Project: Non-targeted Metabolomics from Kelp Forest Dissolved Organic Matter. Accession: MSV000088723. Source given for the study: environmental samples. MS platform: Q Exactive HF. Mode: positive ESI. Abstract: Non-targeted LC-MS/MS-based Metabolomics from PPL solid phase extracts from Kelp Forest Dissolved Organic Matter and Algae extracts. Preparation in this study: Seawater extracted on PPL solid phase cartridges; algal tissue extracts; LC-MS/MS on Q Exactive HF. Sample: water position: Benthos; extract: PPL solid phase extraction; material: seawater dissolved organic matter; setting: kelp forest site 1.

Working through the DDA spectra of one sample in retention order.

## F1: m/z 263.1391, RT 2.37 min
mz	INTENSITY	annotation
263.1395	1000	precursor
245.1289	252	C14H17N2O2+
231.1128	457	C13H15N2O2+
217.0868	52	C13H13O3+
216.0901	41
203.1203	108
189.0911	50	C12H13O2+
175.0743	65
173.0963	47	C12H13O+
161.0963	42	C11H13O+
157.1014	41	C12H13+
147.0812	38	C10H11O+
145.1017	45	C11H13+
120.0812	96	C8H10N+
119.0859	64	C9H11+
116.0711	68	C5H10NO2+
91.0549	84	C7H7+
87.0446	331	C4H7O2+
Assignment: The ion is C14H19N2O3+. Confidence 0.99.

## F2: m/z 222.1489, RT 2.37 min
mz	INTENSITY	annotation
222.1488	1000	precursor
204.1381	113	C13H18NO+
204.1017	83
194.1541	89	C12H20NO+
190.0864	156
186.1485	80
179.1065	107	C11H15O2+
150.0914	390	C9H12NO+
130.0865	162	C6H12NO2+
122.0967	157	C8H12N+
108.0811	231	C7H10N+
107.0858	60	C8H11+
106.0657	114	C7H8N+
101.0600	100	C5H9O2+
99.0446	146	C5H7O2+
79.0546	61	C6H7+
70.0657	60	C4H8N+
68.0502	166	C4H6N+
Assignment: The ion is C13H20NO2+. Confidence 0.99.

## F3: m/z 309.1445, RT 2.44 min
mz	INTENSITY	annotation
309.1446	1000	precursor
291.1340	381	C15H19N2O4+
291.0966	409
277.1188	311	C14H17N2O4+
263.1389	241	C14H19N2O3+
246.0771	177	C13H12NO4+
231.1137	179	C13H15N2O2+
218.0824	225	C12H12NO3+
203.0686	163
189.0909	163	C12H13O2+
175.0755	243	C11H11O2+
166.0864	302	C9H12NO2+
162.0919	171	C10H12NO+
147.0805	173	C10H11O+
144.0656	151	C6H10NO3+
124.0758	168	C7H10NO+
120.0811	799	C8H10N+
84.0449	387	C4H6NO+
Assignment: Ion C15H21N2O5+, likely [M+H]+ of C15H20N2O5; structure open. Class: Carboxylic acids and derivatives. Confidence 0.92.
Possible structures for C15H20N2O5 [M+H]+ (probability): COC(=O)C(Cc1ccccc1)NC(=O)CCC(N)C(=O)O (in silico) (0.04) | COC(=O)C(Cc1ccccc1)NC(=O)C(N)CCC(=O)O (0.03) | COC(=O)C(N)CCC(=O)NC(Cc1ccccc1)C(=O)O (in silico) (0.03) | other (0.90)

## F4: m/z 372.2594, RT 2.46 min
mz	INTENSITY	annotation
327.1995	102
219.2713	47
177.1123	119	C8H17O4+
133.0861	523	C6H13O3+
130.0864	36
101.0599	33
89.0602	1000	C4H9O2+
74.0970	276
70.0656	40
Assignment: The ion is C16H38NO8+. Class: Organooxygen compounds. Confidence 0.99.

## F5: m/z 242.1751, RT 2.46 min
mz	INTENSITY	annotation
242.1751	832	precursor
196.1697	1000	C12H22NO+
180.1748	68	C12H22N+
133.1011	37
107.0859	65	C8H11+
93.0704	49	C7H9+
85.0892	126
84.0814	49	C5H10N+
81.0705	31
58.0658	120	C3H8N+
Assignment: Ion C13H24NO3+, likely [M+H]+ of C13H23NO3; structure open. Confidence 0.83.

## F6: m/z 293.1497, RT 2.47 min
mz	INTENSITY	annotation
293.1502	1000	precursor
275.1390	319	C15H19N2O3+
275.1016	85
261.1234	424	C14H17N2O3+
247.1009	40
243.1130	65	C14H15N2O2+
233.1313	46
229.0884	35
217.1340	45	C13H17N2O+
215.1182	31	C13H15N2O+
201.0915	42	C13H13O2+
188.0945	38
187.0868	44	C11H11N2O+
173.0959	35	C12H13O+
159.0799	48	C11H11O+
138.0918	31	C8H12NO+
136.0758	41	C8H10NO+
119.0858	35	C9H11+
Assignment: The ion is C15H21N2O4+. Confidence 0.99.

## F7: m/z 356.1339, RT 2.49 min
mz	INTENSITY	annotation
338.1623	127
338.1215	173
320.1161	100
310.1265	83
292.1183	103	C15H18NO5+
292.0834	76
278.1029	102	C14H16NO5+
260.0933	85	C14H14NO4+
246.1120	102
246.0795	90
182.0811	121	C9H12NO3+
164.0704	79	C9H10NO2+
111.0444	76	C6H7O2+
110.0602	95	C6H8NO+
109.0645	78	C7H9O+
74.0970	1000	C4H12N+
70.0658	113	C4H8N+
57.0705	95	C4H9+
Assignment: Ion C16H22NO8+, likely [M+H]+ of C16H21NO8; structure open. Confidence 0.91.

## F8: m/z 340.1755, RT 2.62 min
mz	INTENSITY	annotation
340.1750	772	precursor
322.1293	148
280.1544	322	C15H22NO4+
266.1380	153
248.1286	157	C14H18NO3+
228.1594	141	C12H22NO3+
203.1066	239	C13H15O2+
202.1230	151	C13H16NO+
175.1121	165	C12H15O+
140.0710	166	C7H10NO2+
119.0856	154	C9H11+
102.0553	148	C4H8NO2+
101.0601	165	C5H9O2+
99.0447	154	C5H7O2+
95.0861	267	C7H11+
88.0398	1000	C3H6NO2+
80.0500	193	C5H6N+
74.0971	938	C4H12N+
Assignment: The ion is C17H26NO6+. Confidence 0.99.

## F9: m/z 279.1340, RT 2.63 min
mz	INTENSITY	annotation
279.1342	678	precursor
262.1070	95
261.1231	222	C14H17N2O3+
261.0818	79
248.0918	787	C13H14NO4+
247.1090	184	C13H15N2O3+
233.1261	81
233.0784	89
230.0814	1000	C13H12NO3+
229.0982	107	C13H13N2O2+
219.0644	144
191.0700	111	C11H11O3+
187.0758	82	C12H11O2+
173.0956	105	C12H13O+
163.0753	68	C10H11O2+
159.0806	74	C11H11O+
145.1010	83	C11H13+
111.0446	123	C6H7O2+
Assignment: Best ion formula, uncertain: C14H19N2O4+. Confidence 0.79.

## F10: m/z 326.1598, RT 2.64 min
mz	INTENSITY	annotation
308.1859	247
308.1498	314	C16H22NO5+
308.1132	345
290.1025	209
280.1503	483
266.1384	257
262.1087	230	C14H16NO4+
250.1293	760	C10H20NO6+
248.1293	362	C14H18NO3+
234.1133	214	C13H16NO3+
208.1190	1000	C8H18NO5+
203.1064	353	C13H15O2+
202.1233	307	C13H16NO+
175.1111	355
95.0859	212	C7H11+
88.0397	228	C3H6NO2+
74.0969	795	C4H12N+
74.0243	228	C2H4NO2+
Assignment: Ion C16H24NO6+, likely [M+H]+ of C16H23NO6; structure open. Class: Carboxylic acids and derivatives. Confidence 0.82.

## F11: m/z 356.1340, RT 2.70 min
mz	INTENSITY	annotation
338.1212	96
320.1138	94	C16H18NO6+
292.1175	113
278.1044	67
274.1099	82
260.1285	63	C15H18NO3+
250.1073	63	C13H16NO4+
246.1150	69
236.0928	66	C12H14NO4+
232.0981	62	C13H14NO3+
224.1649	125	C13H22NO2+
189.0909	62	C12H13O2+
178.0863	66	C10H12NO2+
175.0757	97	C11H11O2+
159.0805	61	C11H11O+
74.0970	1000	C4H12N+
70.0657	82	C4H8N+
57.0706	93	C4H9+
Assignment: Best ion formula, uncertain: C16H22NO8+. Confidence 0.90.

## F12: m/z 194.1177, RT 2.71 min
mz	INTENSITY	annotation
194.1176	1000	precursor
176.1069	189	C11H14NO+
176.0703	42
166.1231	14	C10H16NO+
166.0862	14	C9H12NO2+
166.0497	15
162.0547	10
152.1075	22	C9H14NO+
152.0699	20
149.0600	16	C9H9O2+
148.1115	15	C10H14N+
148.0753	20	C9H10NO+
136.0759	13	C8H10NO+
135.0441	47	C8H7O2+
134.0598	16	C8H8NO+
124.0757	30	C7H10NO+
74.9478	10
58.0658	12	C3H8N+
Assignment: The ion is C11H16NO2+. Confidence 0.95.
Possible structures for C11H15NO2 [M+H]+ (probability): 2,6,6-trimethyl-2,3a,5,7-tetrahydroindole-3,4-dione, CC1N=C2CC(C)(C)CC(=O)C2C1=O (0.10) | CC(=O)C1=C(C)NC(C)=C(C(C)=O)C1 (0.04) | 1-(2-Amino-4-hydroxy-3-propylphenyl)ethan-1-one, CCCc1c(O)ccc(C(C)=O)c1N (0.04) | other (0.82)

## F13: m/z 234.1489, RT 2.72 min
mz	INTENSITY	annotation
234.1490	775	precursor
206.1173	34
189.1026	34
160.1122	1000	C11H14N+
143.0857	51	C11H11+
117.0701	112	C9H9+
58.0658	38
Assignment: The ion is C14H20NO2+. Confidence 1.00.

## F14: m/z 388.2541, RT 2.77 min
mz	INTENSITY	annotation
177.1124	92	C8H17O4+
133.0860	444	C6H13O3+
89.0602	1000	C4H9O2+
87.0447	37
74.0971	178
Assignment: Octaethylene glycol, OCCOCCOCCOCCOCCOCCOCCOCCO; C16H34O9, [M+NH4]+. No standard was run. Class: Organooxygen compounds. Confidence 0.90.
Possible structures for C16H34O9 [M+NH4]+ (probability): Octaethylene glycol, OCCOCCOCCOCCOCCOCCOCCOCCO (0.90) | other (0.10)

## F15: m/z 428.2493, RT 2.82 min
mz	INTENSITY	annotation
375.1479	52
365.1255	65
347.1117	68
318.1343	44
303.3347	61
227.1090	49
220.0906	148
159.0812	68	C11H11O+
137.0593	45	C8H9O2+
124.0764	57
112.0767	45
102.0553	52
99.0447	64	C5H7O2+
89.0603	55	C4H9O2+
74.0971	1000
70.0658	69
69.0340	50	C4H5O+
57.0706	107	C4H9+
Assignment: The ion is C18H38NO10+. This ion alone may not settle the call. Confidence 0.91.

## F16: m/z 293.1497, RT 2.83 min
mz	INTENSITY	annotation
293.1495	416	precursor
275.1378	111
275.0982	69
261.1234	1000	C14H17N2O3+
248.1274	68
247.1440	70	C14H19N2O2+
247.0958	51
229.0854	48
217.1339	402	C13H17N2O+
202.1101	91
201.0913	46	C13H13O2+
189.1390	44	C12H17N2+
187.0747	51
173.0935	49	C7H13N2O3+
160.0998	63
159.0803	53	C11H11O+
145.1010	45	C11H13+
131.0858	48	C10H11+
Assignment: The ion is C15H21N2O4+. Confidence 0.97.

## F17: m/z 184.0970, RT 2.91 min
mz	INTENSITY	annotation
184.0973	42	precursor
152.0707	1000	C8H10NO2+
124.0759	568	C7H10NO+
110.0604	180	C6H8NO+
Assignment: Ion C9H14NO3+, likely [M+H]+ of C9H13NO3; structure open. Confidence 0.81.

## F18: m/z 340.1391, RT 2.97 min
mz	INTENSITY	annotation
340.1357	372
322.1292	305	C16H20NO6+
322.0910	144
308.1116	180
294.1347	157	C15H20NO5+
290.1032	147	C15H16NO5+
280.1553	147
276.1232	174	C15H18NO4+
276.0866	165	C14H14NO5+
266.1390	260	C14H20NO4+
262.1072	171	C14H16NO4+
248.1281	182	C14H18NO3+
230.0818	178	C13H12NO3+
220.0995	168
219.0670	202
202.0866	183	C12H12NO2+
74.0971	1000	C4H12N+
70.0658	167	C4H8N+
Assignment: Ion C16H22NO7+, likely [M+H]+ of C16H21NO7; structure open. Confidence 0.92.

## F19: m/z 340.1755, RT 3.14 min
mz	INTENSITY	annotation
322.1302	143
308.1119	118
280.1560	797	C15H22NO4+
262.1077	108	C14H16NO4+
250.1294	484	C10H20NO6+
248.0938	116
222.1347	122	C9H20NO5+
208.1193	1000	C8H18NO5+
203.1072	183	C13H15O2+
175.1115	163	C12H15O+
133.0495	373	C5H9O4+
119.0854	127	C9H11+
95.0860	216	C7H11+
88.0399	706	C3H6NO2+
87.0446	404	C4H7O2+
80.0500	148	C5H6N+
74.0971	625	C4H12N+
73.0288	131	C3H5O2+
Assignment: The ion is C17H26NO6+. Confidence 0.99.

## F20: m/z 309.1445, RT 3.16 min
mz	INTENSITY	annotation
309.1412	185
292.1170	65
291.1328	86
277.1109	82
249.1132	114	C14H17O4+
231.1003	80
203.1045	74
203.0684	59
189.0904	100
186.0913	86	C12H12NO+
180.1021	319	C10H14NO2+
175.0756	69	C11H11O2+
163.0752	80	C10H11O2+
136.0759	140	C8H10NO+
130.0500	65	C5H8NO3+
121.0650	133	C8H9O+
120.0810	1000	C8H10N+
84.0450	205	C4H6NO+
Assignment: Ion C15H21N2O5+, likely [M+H]+ of C15H20N2O5; structure open. Class: Carboxylic acids and derivatives. Confidence 0.90.
Possible structures for C15H20N2O5 [M+H]+ (probability): COC(=O)C(Cc1ccccc1)NC(=O)CCC(N)C(=O)O (in silico) (0.23) | other (0.77)

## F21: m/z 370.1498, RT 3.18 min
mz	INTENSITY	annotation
352.1400	96	C17H22NO7+
338.1231	48
335.1122	78
334.1273	51
310.1299	62	C15H20NO6+
306.0984	74	C15H16NO6+
292.1195	44	C15H18NO5+
278.1059	44
271.0949	44
246.1131	48	C14H16NO3+
232.0972	70	C13H14NO3+
175.0753	45	C11H11O2+
159.0810	48	C11H11O+
125.0597	46	C7H9O2+
95.0498	56	C6H7O+
83.0497	44	C5H7O+
74.0971	1000	C4H12N+
57.0706	102	C4H9+
Assignment: Best ion formula, uncertain: C17H24NO8+. Confidence 0.63.

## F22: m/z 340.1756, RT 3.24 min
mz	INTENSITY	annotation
340.1791	409	precursor
322.1669	134
322.1297	217
280.1543	1000	C15H22NO4+
262.1446	408	C15H20NO3+
230.1177	193	C14H16NO2+
220.1336	206	C13H18NO2+
206.1179	171	C12H16NO2+
202.1226	679	C13H16NO+
181.1097	140	C10H15NO2+•
166.0861	275	C9H12NO2+
108.0811	154	C7H10N+
106.0654	144	C7H8N+
103.0394	213	C4H7O3+
89.0604	126	C4H9O2+
88.0399	154	C3H6NO2+
80.0501	251	C5H6N+
74.0971	591	C4H12N+
Assignment: Ion C17H26NO6+, likely [M+H]+ of C17H25NO6; structure open. Confidence 0.88.

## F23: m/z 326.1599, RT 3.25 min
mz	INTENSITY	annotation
308.1136	574
294.0970	195
290.1022	306
280.1544	542	C15H22NO4+
276.0863	363
262.1436	438	C15H20NO3+
262.1087	335	C14H16NO4+
248.0928	321	C13H14NO4+
234.1142	197
232.0966	326	C13H14NO3+
230.1171	199
230.0816	281	C13H12NO3+
212.0906	290
202.1223	507	C13H16NO+
202.0866	487
166.0864	379	C9H12NO2+
106.0655	234	C7H8N+
74.0970	1000	C4H12N+
Assignment: Ion C16H24NO6+, likely [M+H]+ of C16H23NO6; structure open. Class: Carboxylic acids and derivatives. Confidence 0.97.

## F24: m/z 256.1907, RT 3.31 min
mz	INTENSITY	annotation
256.1907	1000	precursor
196.1696	44	C12H22NO+
161.0962	22	C11H13O+
151.1117	28	C10H15O+
133.1013	104	C10H13+
115.0757	21	C6H11O2+
109.1015	41	C8H13+
107.0859	97	C8H11+
105.0703	31	C8H9+
98.0969	48	C6H12N+
95.0496	35	C6H7O+
93.0704	112	C7H9+
91.0547	22	C7H7+
86.0969	23	C5H12N+
85.0891	100
84.0813	68	C5H10N+
81.0705	31	C6H9+
58.0658	189	C3H8N+
Assignment: The ion is C14H26NO3+. Confidence 0.99.

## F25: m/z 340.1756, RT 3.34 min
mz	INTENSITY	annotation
340.1756	625	precursor
280.1543	1000	C15H22NO4+
262.1436	164	C15H20NO3+
248.1282	157	C14H18NO3+
234.1487	138	C14H20NO2+
230.1177	132	C14H16NO2+
220.1334	163	C13H18NO2+
202.1226	291	C13H16NO+
191.1068	130	C12H15O2+
175.1119	154	C12H15O+
166.0864	178	C9H12NO2+
161.0962	211	C11H13O+
140.0705	148	C7H10NO2+
119.0858	150	C9H11+
102.0553	177	C4H8NO2+
95.0860	521	C7H11+
88.0398	955	C3H6NO2+
80.0501	403	C5H6N+
Assignment: Ion C17H26NO6+, likely [M+H]+ of C17H25NO6; structure open. Class: Carboxylic acids and derivatives. Confidence 0.90.

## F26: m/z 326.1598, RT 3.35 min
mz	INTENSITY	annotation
326.1603	398	precursor
280.1543	1000	C15H22NO4+
262.1434	151
248.1282	128	C14H18NO3+
234.1487	137	C14H20NO2+
220.1333	150	C13H18NO2+
207.1382	220	C13H19O2+
203.1067	145	C13H15O2+
202.1227	219	C13H16NO+
175.1119	238	C12H15O+
166.0863	241	C9H12NO2+
161.0962	261	C11H13O+
140.0706	225	C7H10NO2+
133.1013	223	C10H13+
119.0858	128	C9H11+
95.0860	300	C7H11+
80.0500	443	C5H6N+
74.0243	173
Assignment: Level 3: related to the [M+H]+ ion of 3-Pyrrolidineacetic acid, 2-carboxy-4-[(1Z,3E,5R)-5-carboxy-1-methyl-1,3-hexadien-1-yl]-, (2S,3S,4S)-, CC(=CC=CC(C)C(=O)O)C1CNC(C(=O)O)C1CC(=O)O, with +CH2 (+14.0157 Da). (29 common, 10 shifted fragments) So [M+H]+ of C16H23NO6. Probably one more CH2 (methylated form or homolog); the site is not known. Treat the relationship as a lead only.

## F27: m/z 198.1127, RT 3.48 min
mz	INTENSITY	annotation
198.1124	429	precursor
180.1019	145	C10H14NO2+
166.0863	724	C9H12NO2+
152.1065	39
149.0598	53	C9H9O2+
148.0757	91	C9H10NO+
138.0913	397	C8H12NO+
124.0759	1000	C7H10NO+
123.0807	90	C8H11O+
121.0651	152	C8H9O+
120.0810	185	C8H10N+
110.0969	66	C7H12N+
110.0603	30
95.0860	120	C7H11+
93.0704	45	C7H9+
91.0548	40
Assignment: The ion is C10H16NO3+. Confidence 1.00.

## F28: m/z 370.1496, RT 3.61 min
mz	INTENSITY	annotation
352.1373	96
335.1516	56
335.1113	82
320.1129	52	C16H18NO6+
307.1169	56
296.1147	49
292.1198	61
289.1432	44
289.1068	53	C16H17O5+
261.1132	45	C15H17O4+
252.1226	100
250.1082	50	C13H16NO4+
232.0991	74
161.0600	43	C10H9O2+
124.0760	45
74.0970	1000
69.0340	43	C4H5O+
57.0705	91	C4H9+
Assignment: The ion is C17H24NO8+. Confidence 0.94.

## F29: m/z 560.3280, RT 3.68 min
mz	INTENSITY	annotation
239.7302	49
195.1243	49
177.1119	59	C8H17O4+
155.0714	88	C8H11O3+
133.0862	499	C6H13O3+
131.0708	101	C6H11O3+
113.0602	64	C6H9O2+
111.0445	438	C6H7O2+
107.0703	49	C4H11O3+
99.0445	51	C5H7O2+
95.0493	47	C6H7O+
89.0602	1000	C4H9O2+
87.0446	925	C4H7O2+
83.0496	275	C5H7O+
74.0971	404
70.0657	63
69.0341	446	C4H5O+
55.0549	58	C4H7+
Assignment: The ion is C24H50NO13+. Confidence 0.99.
